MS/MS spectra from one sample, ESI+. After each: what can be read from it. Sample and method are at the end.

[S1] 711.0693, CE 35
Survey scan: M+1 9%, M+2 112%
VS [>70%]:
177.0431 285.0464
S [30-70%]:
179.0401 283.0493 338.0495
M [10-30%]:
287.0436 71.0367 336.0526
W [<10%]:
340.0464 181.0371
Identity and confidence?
Not annotated. Eluted at 6.1 min.

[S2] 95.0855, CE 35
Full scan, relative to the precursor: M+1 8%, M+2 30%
VS [>70%]:
67.0539 [C5H7+ (C2H4 lost)] 95.0851 [C7H11+ precursor]
S [30-70%]:
55.0540 [C4H7+ (C3H4 lost)]
M [10-30%]:
54.0335 41.0384 [C3H5+ (C4H6 lost)]
W [<10%]:
93.0697 65.0383 [C5H5+ (C2H6 lost)] 53.0384 [C4H5+ (C3H6 lost)] 68.0493 80.0620
What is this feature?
Composition C7H11+; not identified further. Eluted at 6.1 min.

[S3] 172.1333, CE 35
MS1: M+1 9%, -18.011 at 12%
VS [>70%]:
55.0177 [C3H3O+]
S [30-70%]:
95.0854 [C7H11+ (C2H7NO2 lost)] 154.1224 [C9H16NO+ (H2O lost)] 67.0541 [C5H7+] 137.0959 [C9H13O+ (H2O + NH3 lost)]
M [10-30%]:
91.0541 [C7H7+ (C2H11NO2 lost)] 172.1329 [C9H18NO2+ precursor] 93.0697 [C7H9+ (C2H9NO2 lost)] 119.0853 [C9H11+ (2 H2O + NH3 lost)] 109.1010 [C8H13+ (CH5NO2 lost)]
Annotation?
gabapentin, C9H17NO2, [M+H]+, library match (level 2). SMILES NCC1(CC(=O)O)CCCCC1. (Organic acids and derivatives > Carboxylic acids and derivatives). Eluted at 6.1 min.

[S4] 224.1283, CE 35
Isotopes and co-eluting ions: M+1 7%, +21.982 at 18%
VS [>70%]:
60.0805 [C3H10N+]
S [30-70%]:
123.0437 [C7H7O2+] 95.0488 [C6H7O+]
M [10-30%]:
119.0488 [C8H7O+] 165.0543 [C9H9O3+ (C3H9N lost)] 91.0538 [C7H7+]
W [<10%]:
147.0434 [C9H7O2+ (C3H11NO lost)] 224.1276 [C12H18NO3+ precursor] 103.0540 [C8H7+] 44.0493 [C2H6N+]
What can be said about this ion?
Composition C12H18NO3+; not identified further. Likely class: Carboxylic acids and derivatives. Eluted at 6.1 min.

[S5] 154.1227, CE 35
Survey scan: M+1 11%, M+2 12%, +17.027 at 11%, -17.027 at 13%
VS [>70%]:
154.1225 [C9H16NO+ precursor] 55.0176 [C3H3O+ (C6H13N lost)]
S [30-70%]:
95.0853 [C7H11+ (C2H5NO lost)] 67.0540 [C5H7+ (C4H9NO lost)]
M [10-30%]:
91.0540 [C7H7+ (C2H9NO lost)] 93.0697 [C7H9+ (C2H7NO lost)] 137.0958 [C9H13O+ (NH3 lost)] 55.0540 [C4H7+ (C5H9NO lost)] 109.1010 [C8H13+ (CH3NO lost)] 58.0649 [C3H8N+ (C6H8O lost)]
What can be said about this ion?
Composition C9H16NO+; not identified further. Likely class: Carboxylic acids and derivatives. Possibly an in-source product of S3. Eluted at 6.2 min.

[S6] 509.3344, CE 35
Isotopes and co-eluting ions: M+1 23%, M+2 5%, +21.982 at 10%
VS [>70%]:
184.0732 [C5H15NO4P+]
W [<10%]:
86.0962 [C5H12N+] 124.9995 [C2H6O4P+]
What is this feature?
Composition C24H50N2O7P+; not identified further. Eluted at 6.2 min.
Structure candidates for C24H49N2O7P [M+H]+, most likely first: CCCCCCCCCCCCCCCC(=O)NC(COP(=O)([O-])OCC[N+](C)(C)C)C(=O)O: 0.14; not listed: 0.86

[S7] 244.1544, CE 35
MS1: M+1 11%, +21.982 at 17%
VS [>70%]:
85.0281 [C4H5O2+]
W [<10%]:
83.0488 [C5H7O+] 55.0540 [C4H7+] 185.0804 [C9H13O4+ (C3H9N lost)] 60.0805 [C3H10N+] 244.1538 [C12H22NO4+ precursor] 101.0594 [C5H9O2+]
Annotation?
Lipid CAR 5:1 (C12H22NO4, [M]+), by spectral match. Class: acylcarnitine. Eluted at 6.2 min.

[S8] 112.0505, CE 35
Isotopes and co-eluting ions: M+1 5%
VS [>70%]:
112.0502 [C4H6N3O+ precursor]
S [30-70%]:
95.0236 [C4H3N2O+ (NH3 lost)]
M [10-30%]:
69.0444 [C3H5N2+ (HNCO lost)] 42.0337 [C2H4N+ (C2H2N2O lost)] 70.0648 69.0332
W [<10%]:
67.0288 [C3H3N2+ (CH3NO lost)] 68.0128 [C3H2NO+ (CH4N2 lost)] 94.0396 [C4H4N3+ (H2O lost)] 52.0180 [C3H2N+ (CH4N2O lost)]
Which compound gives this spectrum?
Cytosine, C4H5N3O, [M+H]+, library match (level 2). SMILES Nc1ccnc(=O)[nH]1. Eluted at 6.3 min.

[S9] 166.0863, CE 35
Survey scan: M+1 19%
VS [>70%]:
94.0648 [C6H8N+ (C3H4O2 lost)]
S [30-70%]:
166.0858 [C9H12NO2+ precursor]
M [10-30%]:
120.0803 [C8H10N+ (CH2O2 lost)] 124.0864
W [<10%]:
121.0885 42.0337 [C2H4N+] 87.0439 [C4H7O2+ (C5H5N lost)] 67.0540 45.0333 83.0600
What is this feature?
Composition C9H12NO2+; not identified further. Eluted at 6.3 min.
Structure candidates for C9H12NO2 [M]+, most likely first: Cc1cc[n+](C(C)C(=O)O)cc1 (in silico): 0.05; Cc1cccc[n+]1C(C)C(=O)O (in silico): 0.04; 3-(4-methylpyridin-1-ium-1-yl)propanoic acid, Cc1cc[n+](CCC(=O)O)cc1: 0.04; 2-(3-methylpyridin-1-ium-1-yl)propanoic acid, Cc1ccc[n+](C(C)C(=O)O)c1: 0.04; not listed: 0.83

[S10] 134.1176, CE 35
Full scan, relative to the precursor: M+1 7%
VS [>70%]:
86.0961 [C5H12N+ (CH4O2 lost)]
S [30-70%]:
134.1171 [C6H16NO2+ precursor]
M [10-30%]:
72.0805 [C4H10N+ (C2H6O2 lost)] 58.0649 [C3H8N+ (C3H8O2 lost)]
W [<10%]:
90.0910 [C4H12NO+ (C2H4O lost)] 45.0333 [C2H5O+ (C4H11NO lost)] 44.0493 42.0337 116.1069
Best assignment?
Composition C6H16NO2+; not identified further. Eluted at 6.3 min.

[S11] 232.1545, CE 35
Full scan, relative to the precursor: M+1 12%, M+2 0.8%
VS [>70%]:
85.0281 [C4H5O2+]
S [30-70%]:
86.0314
W [<10%]:
60.0805 [C3H10N+] 61.0839 174.0838 57.0333 [C3H5O+]
What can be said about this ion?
C11H21NO4, seen as [M+H]+: CAR 4:0. Branching and the place of the chain on the backbone are not determined. (acylcarnitine). Eluted at 6.3 min.

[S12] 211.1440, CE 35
VS [>70%]:
211.1435 [C11H19N2O2+ precursor] 151.1225 [C9H15N2+ (C2H4O2 lost)] 193.1333 [C11H17N2O+ (H2O lost)]
S [30-70%]:
95.0601 [C5H7N2+] 81.0446 [C4H5N2+] 201.0992 95.0856 [C7H11+] 96.0676
M [10-30%]:
177.9908 165.1378 [C10H17N2+ (CH2O2 lost)]
Annotation?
Ion C11H19N2O2+, likely [M+H]+ of C11H18N2O2; structure open. Eluted at 6.3 min.
Structure candidates for C11H18N2O2 [M+H]+, most likely first: CCCCCC(CC(=O)O)c1cnc[nH]1 (in silico): 0.14; 8-(1H-imidazol-5-yl)octanoic acid, O=C(O)CCCCCCCc1cnc[nH]1: 0.05; not listed: 0.81

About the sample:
Organism: Homo sapiens
Mass spectrometer: Thermo Orbitrap Fusion Lumos Tribrid
Time: day 28 after CAR T infusion
Method: HILIC positive
Material: bone marrow serum
Clinical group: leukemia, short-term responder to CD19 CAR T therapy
Treatment: CD19 CAR T cell therapy
Run details: sample source: Bone marrow serum
Title: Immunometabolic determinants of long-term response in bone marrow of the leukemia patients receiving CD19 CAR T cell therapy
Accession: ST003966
